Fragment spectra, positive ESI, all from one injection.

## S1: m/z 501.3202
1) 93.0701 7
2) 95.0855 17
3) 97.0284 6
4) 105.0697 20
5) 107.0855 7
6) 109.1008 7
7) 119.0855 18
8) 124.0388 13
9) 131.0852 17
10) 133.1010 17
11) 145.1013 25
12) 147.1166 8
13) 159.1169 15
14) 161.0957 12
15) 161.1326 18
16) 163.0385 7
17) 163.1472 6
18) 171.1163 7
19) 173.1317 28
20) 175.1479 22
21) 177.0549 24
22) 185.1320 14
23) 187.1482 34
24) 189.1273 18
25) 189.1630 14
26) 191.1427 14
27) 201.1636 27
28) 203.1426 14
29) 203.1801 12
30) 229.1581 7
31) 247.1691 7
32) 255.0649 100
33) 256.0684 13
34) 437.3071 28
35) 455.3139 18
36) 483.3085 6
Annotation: Ion formula C30H45O6+; adduct and structure open. Estimated probability 1.00. It comes off at 3.8 min.
Assigned peaks: 93.0701 C7H9+; 95.0855 C7H11+; 97.0284 C5H5O2+; 105.0697 C8H9+; 107.0855 C8H11+; 109.1008 C8H13+; 119.0855 C9H11+; 131.0852 C10H11+; 133.1010 C10H13+; 145.1013 C11H13+; 147.1166 C11H15+; 159.1169 C12H15+; 161.0957 C11H13O+; 161.1326 C12H17+; 163.0385 C9H7O3+; 163.1472 C12H19+; 171.1163 C13H15+; 173.1317 C13H17+; 175.1479 C13H19+; 177.0549 C10H9O3+; 185.1320 C14H17+; 187.1482 C14H19+; 189.1273 C13H17O+; 189.1630 C14H21+; 191.1427 C13H19O+; 201.1636 C15H21+; 203.1426 C14H19O+; 203.1801 C15H23+; 229.1581 C16H21O+; 247.1691 C16H23O2+; 255.0649 C15H11O4+; 455.3139 C29H43O4+ loss of CH2O2; 483.3085 C30H43O5+ loss of H2O

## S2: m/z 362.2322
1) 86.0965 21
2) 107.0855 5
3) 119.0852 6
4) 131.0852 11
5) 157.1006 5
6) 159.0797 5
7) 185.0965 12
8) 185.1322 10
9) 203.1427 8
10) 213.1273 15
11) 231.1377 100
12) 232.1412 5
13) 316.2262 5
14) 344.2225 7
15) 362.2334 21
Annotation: C21H32NO4+; most likely C21H31NO4 as [M+H]+. No structure assigned. Estimated probability 0.78. It comes off at 4.0 min.
Assigned peaks: 86.0965 C5H12N+; 107.0855 C8H11+; 119.0852 C9H11+; 131.0852 C10H11+; 157.1006 C12H13+; 159.0797 C11H11O+; 185.0965 C13H13O+; 185.1322 C14H17+; 203.1427 C14H19O+; 213.1273 C15H17O+; 231.1377 C15H19O2+; 316.2262 C20H30NO2+ loss of CH2O2; 344.2225 C21H30NO3+ loss of H2O; 362.2334 precursor

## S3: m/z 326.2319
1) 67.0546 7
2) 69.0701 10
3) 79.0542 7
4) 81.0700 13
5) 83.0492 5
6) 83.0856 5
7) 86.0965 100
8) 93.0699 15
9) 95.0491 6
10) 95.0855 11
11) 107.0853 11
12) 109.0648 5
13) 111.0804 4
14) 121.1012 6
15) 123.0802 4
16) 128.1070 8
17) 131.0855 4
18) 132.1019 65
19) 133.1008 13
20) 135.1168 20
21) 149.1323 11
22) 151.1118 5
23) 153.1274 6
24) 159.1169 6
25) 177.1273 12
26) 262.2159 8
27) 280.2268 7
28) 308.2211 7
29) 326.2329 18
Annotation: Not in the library, but it fragments like JA-L-Ile (CCC=CCC1C(=O)CCC1CC(=O)NC(C(=O)O)C(C)CC) offset by +2.0157 = +H2. Ion C18H32NO4+, neutral C18H31NO4. The link is tentative. It comes off at 4.2 min.
Assigned peaks: 67.0546 C5H7+; 69.0701 C5H9+; 79.0542 C6H7+; 81.0700 C6H9+; 83.0492 C5H7O+; 83.0856 C6H11+; 86.0965 C5H12N+; 93.0699 C7H9+; 95.0491 C6H7O+; 95.0855 C7H11+; 107.0853 C8H11+; 109.0648 C7H9O+; 111.0804 C7H11O+; 121.1012 C9H13+; 123.0802 C8H11O+; 128.1070 C7H14NO+; 131.0855 C10H11+; 132.1019 C6H14NO2+; 133.1008 C10H13+; 135.1168 C10H15+; 149.1323 C11H17+; 151.1118 C10H15O+; 153.1274 C10H17O+; 177.1273 C12H17O+; 262.2159 C17H28NO+ loss of CH2O2 + H2O; 280.2268 C17H30NO2+ loss of CH2O2; 308.2211 C18H30NO3+ loss of H2O; 326.2329 precursor

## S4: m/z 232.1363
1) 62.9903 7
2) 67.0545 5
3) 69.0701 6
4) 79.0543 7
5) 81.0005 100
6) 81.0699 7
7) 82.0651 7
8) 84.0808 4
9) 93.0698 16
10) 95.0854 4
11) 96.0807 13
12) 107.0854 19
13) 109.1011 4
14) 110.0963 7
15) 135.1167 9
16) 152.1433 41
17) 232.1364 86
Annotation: Ion formula C11H22NO2S+; adduct and structure open. Estimated probability 0.93. It comes off at 4.3 min.
Assigned peaks: 62.9903 CH3OS+; 67.0545 C5H7+; 69.0701 C5H9+; 79.0543 C6H7+; 81.0005 CH5O2S+; 81.0699 C6H9+; 82.0651 C5H8N+; 84.0808 C5H10N+; 93.0698 C7H9+; 95.0854 C7H11+; 96.0807 C6H10N+; 107.0854 C8H11+; 109.1011 C8H13+; 110.0963 C7H12N+; 135.1167 C10H15+ loss of CH7NO2S; 152.1433 C10H18N+ loss of CH4O2S; 232.1364 precursor

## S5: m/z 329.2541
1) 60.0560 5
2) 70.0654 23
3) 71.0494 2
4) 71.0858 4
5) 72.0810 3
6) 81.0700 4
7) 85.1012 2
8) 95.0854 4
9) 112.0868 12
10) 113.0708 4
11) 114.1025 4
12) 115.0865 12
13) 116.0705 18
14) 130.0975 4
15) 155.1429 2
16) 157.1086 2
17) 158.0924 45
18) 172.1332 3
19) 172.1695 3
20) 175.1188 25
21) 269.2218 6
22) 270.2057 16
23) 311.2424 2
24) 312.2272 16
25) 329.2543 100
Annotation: Level 2: C10:0 N-Acyl Arginine | C16H32N4O3 | [M+H]+ | CCCCCCCCCC(=O)NC(CCCN=C(N)N)C(=O)O. It comes off at 4.2 min.
Assigned peaks: 70.0654 C4H8N+; 71.0494 C4H7O+; 71.0858 C5H11+ from *CCCCC; 72.0810 C4H10N+; 81.0700 C6H9+; 85.1012 C6H13+ from *CCCCCC; 95.0854 C7H11+; 112.0868 C5H10N3+; 113.0708 C5H9N2O+; 114.1025 C5H12N3+; 115.0865 C5H11N2O+; 116.0705 C5H10NO2+; 130.0975 C5H12N3O+; 155.1429 C10H19O+ from *C(=O)CCCCCCCCC; 157.1086 C6H13N4O+; 158.0924 C6H12N3O2+ from *C(CCCN=C(N)N)C(=O)O; 172.1695 C10H22NO+ from *NC(=O)CCCCCCCCC; 175.1188 C6H15N4O2+ from *NC(CCCN=C(N)N)C(=O)O; 269.2218 C15H29N2O2+ loss of CH4N2O; 270.2057 C15H28NO3+ from *CCCC(NC(=O)CCCCCCCCC)C(=O)O; 312.2272 C16H30N3O3+ loss of NH3; 329.2543 precursor

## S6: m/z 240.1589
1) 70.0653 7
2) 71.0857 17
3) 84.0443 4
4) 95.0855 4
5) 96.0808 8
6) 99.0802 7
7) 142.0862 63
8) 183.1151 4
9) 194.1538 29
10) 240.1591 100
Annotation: Ion formula C13H22NO3+; adduct and structure open. Class: Carboxylic acids and derivatives. Estimated probability 1.00. It comes off at 4.0 min.
Assigned peaks: 70.0653 C4H8N+; 71.0857 C5H11+; 84.0443 C4H6NO+; 95.0855 C7H11+; 96.0808 C6H10N+; 99.0802 C6H11O+; 142.0862 C7H12NO2+ loss of C6H10O; 194.1538 C12H20NO+ loss of CH2O2; 240.1591 precursor

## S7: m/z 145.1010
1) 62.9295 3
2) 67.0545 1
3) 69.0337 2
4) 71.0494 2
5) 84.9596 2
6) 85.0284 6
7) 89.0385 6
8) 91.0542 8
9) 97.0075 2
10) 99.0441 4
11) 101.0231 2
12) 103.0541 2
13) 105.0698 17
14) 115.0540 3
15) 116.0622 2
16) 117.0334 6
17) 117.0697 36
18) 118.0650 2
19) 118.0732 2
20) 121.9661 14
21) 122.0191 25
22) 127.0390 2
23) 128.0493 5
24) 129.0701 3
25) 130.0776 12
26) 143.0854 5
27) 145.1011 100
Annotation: Ion formula C11H13+; adduct and structure open. Estimated probability 1.00. It comes off at 3.9 min.
Assigned peaks: 67.0545 C5H7+ loss of C6H6; 89.0385 C7H5+ loss of C4H8; 91.0542 C7H7+ loss of C4H6; 103.0541 C8H7+ loss of C3H6; 105.0698 C8H9+ loss of C3H4; 115.0540 C9H7+ loss of C2H6; 117.0697 C9H9+ loss of C2H4; 129.0701 C10H9+ loss of CH4; 130.0776 C10H10+•; 145.1011 precursor

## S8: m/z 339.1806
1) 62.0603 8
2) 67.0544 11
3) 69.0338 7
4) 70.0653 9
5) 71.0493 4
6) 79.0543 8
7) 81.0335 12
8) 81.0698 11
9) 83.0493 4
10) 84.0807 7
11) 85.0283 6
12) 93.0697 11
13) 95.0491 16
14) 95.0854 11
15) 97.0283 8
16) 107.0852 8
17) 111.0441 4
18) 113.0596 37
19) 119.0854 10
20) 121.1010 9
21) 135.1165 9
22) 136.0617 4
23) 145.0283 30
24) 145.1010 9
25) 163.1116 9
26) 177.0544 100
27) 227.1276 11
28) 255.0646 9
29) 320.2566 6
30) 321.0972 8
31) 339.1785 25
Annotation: Ion formula C18H27O6+; adduct and structure open. Estimated probability 0.97. It comes off at 3.9 min.
Assigned peaks: 67.0544 C5H7+; 69.0338 C4H5O+; 71.0493 C4H7O+; 79.0543 C6H7+; 81.0335 C5H5O+; 81.0698 C6H9+; 83.0493 C5H7O+; 85.0283 C4H5O2+; 93.0697 C7H9+; 95.0491 C6H7O+; 95.0854 C7H11+; 97.0283 C5H5O2+; 107.0852 C8H11+; 111.0441 C6H7O2+; 113.0596 C6H9O2+; 119.0854 C9H11+; 121.1010 C9H13+; 135.1165 C10H15+; 145.0283 C9H5O2+; 145.1010 C11H13+; 163.1116 C11H15O+; 177.0544 C10H9O3+; 227.1276 C12H19O4+; 339.1785 precursor

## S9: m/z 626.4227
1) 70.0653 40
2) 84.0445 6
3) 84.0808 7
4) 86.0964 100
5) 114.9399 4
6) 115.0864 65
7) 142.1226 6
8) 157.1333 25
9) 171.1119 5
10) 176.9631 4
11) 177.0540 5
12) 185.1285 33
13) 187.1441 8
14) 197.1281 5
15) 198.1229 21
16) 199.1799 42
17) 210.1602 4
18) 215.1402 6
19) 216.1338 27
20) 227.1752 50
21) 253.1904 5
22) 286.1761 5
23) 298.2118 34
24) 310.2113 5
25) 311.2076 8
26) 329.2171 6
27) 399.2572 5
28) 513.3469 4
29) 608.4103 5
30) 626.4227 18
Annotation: C30H56N7O7+; most likely C30H55N7O7 as [M+H]+. No structure assigned. Class: Carboxylic acids and derivatives. Estimated probability 0.98. It comes off at 3.9 min.
Assigned peaks: 70.0653 C4H8N+; 84.0445 C4H6NO+; 84.0808 C5H10N+; 86.0964 C5H12N+; 115.0864 C5H11N2O+; 142.1226 C8H16NO+; 157.1333 C8H17N2O+; 171.1119 C8H15N2O2+; 177.0540 C10H9O3+; 185.1285 C9H17N2O2+; 187.1441 C9H19N2O2+; 197.1281 C10H17N2O2+; 198.1229 C9H16N3O2+; 199.1799 C11H23N2O+; 210.1602 C11H20N3O+; 216.1338 C9H18N3O3+; 227.1752 C12H23N2O2+; 253.1904 C14H25N2O2+; 298.2118 C15H28N3O3+; 310.2113 C16H28N3O3+; 311.2076 C15H27N4O3+; 329.2171 C15H29N4O4+; 399.2572 C14H35N6O7+; 608.4103 C30H54N7O6+ loss of H2O; 626.4227 precursor

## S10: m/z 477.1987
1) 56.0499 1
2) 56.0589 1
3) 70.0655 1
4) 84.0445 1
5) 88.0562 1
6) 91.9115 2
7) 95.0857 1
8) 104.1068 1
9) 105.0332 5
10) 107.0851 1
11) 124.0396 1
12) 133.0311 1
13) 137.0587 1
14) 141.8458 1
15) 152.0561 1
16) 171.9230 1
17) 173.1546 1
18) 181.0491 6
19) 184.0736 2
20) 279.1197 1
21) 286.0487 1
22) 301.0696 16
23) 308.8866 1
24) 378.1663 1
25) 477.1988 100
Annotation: C25H30N2NaO6+; most likely C25H30N2O6 as [M+Na]+. No structure assigned. This ion alone may not settle the call. Estimated probability 0.91. It comes off at 4.0 min.
Assigned peaks: 56.0499 C3H6N+; 70.0655 C4H8N+; 84.0445 C4H6NO+; 95.0857 C7H11+; 104.1068 C5H14NO+; 105.0332 C7H5O+; 107.0851 C8H11+; 124.0396 C6H6NO2+; 137.0587 C8H9O2+; 152.0561 C4H10NO5+; 181.0491 C9H9O4+; 184.0736 C10H11NNaO+; 279.1197 C13H20NaO5+; 301.0696 C16H13O6+; 378.1663 C21H25NNaO4+ loss of C4H5NO2; 477.1988 precursor

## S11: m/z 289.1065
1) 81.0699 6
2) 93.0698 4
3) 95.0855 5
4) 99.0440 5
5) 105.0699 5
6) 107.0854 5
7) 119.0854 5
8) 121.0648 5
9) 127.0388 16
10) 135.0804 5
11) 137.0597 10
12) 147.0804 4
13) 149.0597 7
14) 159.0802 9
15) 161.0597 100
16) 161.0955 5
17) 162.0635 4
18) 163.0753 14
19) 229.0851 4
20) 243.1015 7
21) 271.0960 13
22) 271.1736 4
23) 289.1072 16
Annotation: Ion formula C16H17O5+; adduct and structure open. Estimated probability 0.99. It comes off at 3.8 min.
Assigned peaks: 81.0699 C6H9+; 93.0698 C7H9+; 95.0855 C7H11+; 99.0440 C5H7O2+; 105.0699 C8H9+; 107.0854 C8H11+; 119.0854 C9H11+; 121.0648 C8H9O+; 127.0388 C6H7O3+; 135.0804 C9H11O+; 137.0597 C8H9O2+; 147.0804 C10H11O+; 149.0597 C9H9O2+; 159.0802 C11H11O+; 161.0597 C10H9O2+; 161.0955 C11H13O+; 163.0753 C10H11O2+; 229.0851 C14H13O3+ loss of C2H4O2; 243.1015 C15H15O3+ loss of CH2O2; 271.0960 C16H15O4+ loss of H2O; 289.1072 precursor
Ranked candidates for C16H16O5 [M+H]+: 1,11b-Dihydro-11b-hydroxymedicarpin, COc1ccc2c(c1)OC1C2COC2=CC(=O)CCC21O 0.15; 7,2'-Dihydroxy-4'-methoxyisoflavanol, COc1ccc(C2COc3cc(O)ccc3C2O)c(O)c1 0.03; none of these 0.82

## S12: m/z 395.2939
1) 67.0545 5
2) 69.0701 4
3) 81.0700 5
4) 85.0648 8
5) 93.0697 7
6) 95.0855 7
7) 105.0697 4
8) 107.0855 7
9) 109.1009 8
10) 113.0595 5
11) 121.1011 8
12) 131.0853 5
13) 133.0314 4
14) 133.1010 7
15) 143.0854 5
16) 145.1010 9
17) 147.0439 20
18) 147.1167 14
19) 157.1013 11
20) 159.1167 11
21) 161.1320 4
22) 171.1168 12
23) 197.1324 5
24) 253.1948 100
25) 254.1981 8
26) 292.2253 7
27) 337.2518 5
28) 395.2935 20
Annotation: Ion formula C27H39O2+; adduct and structure open. Class: Steroids and steroid derivatives. Estimated probability 1.00. It comes off at 4.1 min.
Assigned peaks: 67.0545 C5H7+; 69.0701 C5H9+; 81.0700 C6H9+; 85.0648 C5H9O+; 93.0697 C7H9+; 95.0855 C7H11+; 105.0697 C8H9+; 107.0855 C8H11+; 109.1009 C8H13+; 113.0595 C6H9O2+; 121.1011 C9H13+; 131.0853 C10H11+; 133.1010 C10H13+; 143.0854 C11H11+; 145.1010 C11H13+; 147.0439 C9H7O2+; 147.1167 C11H15+; 157.1013 C12H13+; 159.1167 C12H15+; 161.1320 C12H17+; 171.1168 C13H15+; 197.1324 C15H17+; 253.1948 C19H25+; 337.2518 C24H33O+ loss of C3H6O; 395.2935 precursor

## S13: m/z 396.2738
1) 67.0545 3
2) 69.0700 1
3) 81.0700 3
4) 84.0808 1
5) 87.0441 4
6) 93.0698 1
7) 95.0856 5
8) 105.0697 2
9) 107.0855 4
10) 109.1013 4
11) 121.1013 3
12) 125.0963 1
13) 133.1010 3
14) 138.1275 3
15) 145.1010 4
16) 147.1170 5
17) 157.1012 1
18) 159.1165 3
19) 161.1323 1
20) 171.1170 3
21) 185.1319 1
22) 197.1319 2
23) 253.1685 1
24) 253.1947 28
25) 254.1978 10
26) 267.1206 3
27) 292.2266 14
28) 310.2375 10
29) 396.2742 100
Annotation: Ion formula C22H38NO5+; adduct and structure open. Estimated probability 0.95. It comes off at 4.0 min.
Assigned peaks: 67.0545 C5H7+; 69.0700 C5H9+; 81.0700 C6H9+; 84.0808 C5H10N+; 87.0441 C4H7O2+; 93.0698 C7H9+; 95.0856 C7H11+; 105.0697 C8H9+; 107.0855 C8H11+; 109.1013 C8H13+; 121.1013 C9H13+; 125.0963 C8H13O+; 133.1010 C10H13+; 138.1275 C9H16N+; 145.1010 C11H13+; 147.1170 C11H15+; 157.1012 C12H13+; 159.1165 C12H15+; 161.1323 C12H17+; 171.1170 C13H15+; 185.1319 C14H17+; 197.1319 C15H17+; 253.1947 C19H25+; 292.2266 C18H30NO2+; 310.2375 C18H32NO3+ loss of C4H6O2; 396.2742 precursor

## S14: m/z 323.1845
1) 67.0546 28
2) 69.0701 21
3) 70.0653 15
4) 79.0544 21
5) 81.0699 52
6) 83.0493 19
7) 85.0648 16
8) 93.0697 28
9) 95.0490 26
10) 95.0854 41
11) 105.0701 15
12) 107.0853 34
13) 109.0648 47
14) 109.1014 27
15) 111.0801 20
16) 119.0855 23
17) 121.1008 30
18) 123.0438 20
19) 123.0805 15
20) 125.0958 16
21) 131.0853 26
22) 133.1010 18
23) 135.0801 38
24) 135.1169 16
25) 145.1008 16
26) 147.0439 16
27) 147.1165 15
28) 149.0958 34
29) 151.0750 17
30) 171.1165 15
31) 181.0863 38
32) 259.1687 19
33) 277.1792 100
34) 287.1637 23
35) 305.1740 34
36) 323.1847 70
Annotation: Precursor ion composition C18H27O5+; no structure assigned. It comes off at 4.2 min.
Assigned peaks: 67.0546 C5H7+; 69.0701 C5H9+; 79.0544 C6H7+; 81.0699 C6H9+; 83.0493 C5H7O+; 85.0648 C5H9O+; 93.0697 C7H9+; 95.0490 C6H7O+; 95.0854 C7H11+; 105.0701 C8H9+; 107.0853 C8H11+; 109.0648 C7H9O+; 109.1014 C8H13+; 111.0801 C7H11O+; 119.0855 C9H11+; 121.1008 C9H13+; 123.0438 C7H7O2+; 123.0805 C8H11O+; 125.0958 C8H13O+; 131.0853 C10H11+; 133.1010 C10H13+; 135.0801 C9H11O+; 135.1169 C10H15+; 145.1008 C11H13+; 147.0439 C9H7O2+; 147.1165 C11H15+; 149.0958 C10H13O+; 151.0750 C9H11O2+; 171.1165 C13H15+; 181.0863 C10H13O3+; 259.1687 C17H23O2+ loss of CH2O2 + H2O; 277.1792 C17H25O3+ loss of CH2O2; 287.1637 C18H23O3+ loss of 2 H2O; 305.1740 C18H25O4+ loss of H2O; 323.1847 precursor

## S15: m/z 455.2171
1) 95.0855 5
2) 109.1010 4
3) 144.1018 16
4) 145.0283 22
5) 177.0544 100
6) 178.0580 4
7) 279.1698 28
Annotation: C25H31N2O6+; most likely C25H30N2O6 as [M+H]+. No structure assigned. Class: Cinnamic acids and derivatives. Estimated probability 0.94. It comes off at 4.0 min.
Assigned peaks: 95.0855 C7H11+; 109.1010 C8H13+; 144.1018 C7H14NO2+; 145.0283 C9H5O2+; 177.0544 C10H9O3+; 279.1698 C15H23N2O3+

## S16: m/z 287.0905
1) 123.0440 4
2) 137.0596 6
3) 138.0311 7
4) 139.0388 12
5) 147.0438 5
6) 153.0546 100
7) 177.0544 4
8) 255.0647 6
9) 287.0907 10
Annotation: C16H15O5+; most likely C16H14O5 as [M+H]+. No structure assigned. Estimated probability 0.83. It comes off at 4.0 min.
Assigned peaks: 123.0440 C7H7O2+; 137.0596 C8H9O2+; 139.0388 C7H7O3+; 147.0438 C9H7O2+; 153.0546 C8H9O3+; 177.0544 C10H9O3+; 255.0647 C15H11O4+ loss of CH4O; 287.0907 precursor
Ranked candidates for C16H14O5 [M+H]+: Nissolin, COc1c(O)ccc2c1OC1c3ccc(O)cc3OCC21 0.18; Kushenin, COc1cc2c(cc1O)OC1c3ccc(O)cc3OCC21 0.05; Vesticarpan, COc1ccc2c(c1O)OC1c3ccc(O)cc3OCC21 0.04; none of these 0.73

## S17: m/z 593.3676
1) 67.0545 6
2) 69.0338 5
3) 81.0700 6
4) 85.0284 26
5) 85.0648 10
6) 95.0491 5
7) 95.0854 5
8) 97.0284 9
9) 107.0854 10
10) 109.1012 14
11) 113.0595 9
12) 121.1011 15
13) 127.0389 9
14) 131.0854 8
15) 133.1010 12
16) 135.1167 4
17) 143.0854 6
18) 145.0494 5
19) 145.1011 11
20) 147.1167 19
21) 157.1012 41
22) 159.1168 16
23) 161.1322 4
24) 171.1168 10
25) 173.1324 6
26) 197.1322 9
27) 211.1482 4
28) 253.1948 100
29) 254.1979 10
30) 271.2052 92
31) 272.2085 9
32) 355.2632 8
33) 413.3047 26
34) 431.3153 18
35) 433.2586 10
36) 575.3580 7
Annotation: C33H53O9+; most likely C33H52O9 as [M+H]+. No structure assigned. Estimated probability 0.98. It comes off at 4.0 min.
Assigned peaks: 67.0545 C5H7+; 69.0338 C4H5O+; 81.0700 C6H9+; 85.0284 C4H5O2+; 85.0648 C5H9O+; 95.0491 C6H7O+; 95.0854 C7H11+; 97.0284 C5H5O2+; 107.0854 C8H11+; 109.1012 C8H13+; 113.0595 C6H9O2+; 121.1011 C9H13+; 127.0389 C6H7O3+; 131.0854 C10H11+; 133.1010 C10H13+; 135.1167 C10H15+; 143.0854 C11H11+; 145.0494 C6H9O4+; 145.1011 C11H13+; 147.1167 C11H15+; 157.1012 C12H13+; 159.1168 C12H15+; 161.1322 C12H17+; 171.1168 C13H15+; 173.1324 C13H17+; 197.1322 C15H17+; 211.1482 C16H19+; 253.1948 C19H25+; 271.2052 C19H27O+; 355.2632 C24H35O2+; 413.3047 C27H41O3+; 431.3153 C27H43O4+; 433.2586 C25H37O6+; 575.3580 C33H51O8+ loss of H2O

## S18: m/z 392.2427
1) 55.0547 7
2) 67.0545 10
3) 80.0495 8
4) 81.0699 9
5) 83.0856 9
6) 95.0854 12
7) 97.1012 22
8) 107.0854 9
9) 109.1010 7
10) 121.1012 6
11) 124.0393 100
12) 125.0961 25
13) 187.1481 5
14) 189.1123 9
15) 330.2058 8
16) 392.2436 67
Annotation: Ion formula C22H34NO5+; adduct and structure open. Estimated probability 0.92. It comes off at 4.0 min.
Assigned peaks: 55.0547 C4H7+; 67.0545 C5H7+; 80.0495 C5H6N+; 81.0699 C6H9+; 83.0856 C6H11+; 95.0854 C7H11+; 97.1012 C7H13+; 107.0854 C8H11+; 109.1010 C8H13+; 121.1012 C9H13+; 124.0393 C6H6NO2+; 125.0961 C8H13O+; 187.1481 C14H19+; 189.1123 C9H17O4+; 330.2058 C20H28NO3+ loss of C2H6O2; 392.2436 precursor

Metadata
Source given for the study: C57BL/6N
MS platform: Q Exactive
This injection: time: post stress; material: control food; method: C18 reverse phase, positive mode, Q Exactive; latitude and longitude as deposited: 42.06 N, 87.67 W; extract: methanol-water (1:1)
Project: ONR Primary - Stool
